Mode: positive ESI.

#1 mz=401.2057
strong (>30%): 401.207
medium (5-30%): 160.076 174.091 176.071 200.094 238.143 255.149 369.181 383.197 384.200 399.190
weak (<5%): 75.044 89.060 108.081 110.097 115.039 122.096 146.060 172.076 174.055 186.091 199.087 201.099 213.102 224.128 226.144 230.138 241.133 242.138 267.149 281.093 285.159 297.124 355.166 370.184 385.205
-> The ion is C22H29N2O5+. Possibly formed in the source. RT 13.8 min.

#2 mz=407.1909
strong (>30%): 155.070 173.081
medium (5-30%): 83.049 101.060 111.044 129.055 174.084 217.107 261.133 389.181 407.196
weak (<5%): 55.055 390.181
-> The ion is C18H31O10+. Likely class: Carboxylic acids and derivatives. RT 13.9 min.

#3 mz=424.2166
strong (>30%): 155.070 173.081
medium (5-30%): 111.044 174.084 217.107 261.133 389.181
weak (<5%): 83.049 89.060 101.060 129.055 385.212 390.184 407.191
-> Ion C18H34NO10+, likely [M+NH4]+ of C18H30O10; structure open. Likely class: Carboxylic acids and derivatives. RT 13.9 min.
Candidates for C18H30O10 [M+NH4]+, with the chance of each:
O=C(O)CCCCC(=O)OCCOCCOCCOC(=O)CCCCC(=O)O: 0.21
O=C(CCCCC(=O)OCCOC(=O)CCCCC(=O)OCCO)OCCO: 0.05
O=C(O)CCCCC(=O)OCCOCCOC(=O)CCCCC(=O)OCCO (in silico): 0.03
none of these: 0.71

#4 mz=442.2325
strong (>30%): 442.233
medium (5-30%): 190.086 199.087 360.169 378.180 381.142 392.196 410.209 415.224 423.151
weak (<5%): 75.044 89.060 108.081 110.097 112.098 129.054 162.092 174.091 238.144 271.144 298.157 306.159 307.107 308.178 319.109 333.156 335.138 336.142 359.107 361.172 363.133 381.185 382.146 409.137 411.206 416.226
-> The ion is C24H32N3O5+. Another ion of the same compound would help confirm this. RT 13.9 min.

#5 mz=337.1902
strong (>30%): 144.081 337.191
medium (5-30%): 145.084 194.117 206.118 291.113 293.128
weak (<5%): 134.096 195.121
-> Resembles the [M+H]+ spectrum of Yohimbine (COC(=O)C1C(O)CCC2CN3CCc4c([nH]c5ccccc45)C3CC21, m/z 355.2016); the precursor differs by -H2O. That gives C21H25N2O2+. Most simply water lost: an anhydro form, or an in-source dehydration ion of the same compound, position undetermined. The scaffold is a hypothesis. RT 13.9 min.

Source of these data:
Species: Mitragyna speciosa
Instrument: Q Exactive Plus
Method: positive mode, Q Exactive Plus
Strain: red vein
Material: leaf
Title: Mitragyna speciosa alkaloid fraction from MeOH crude extract
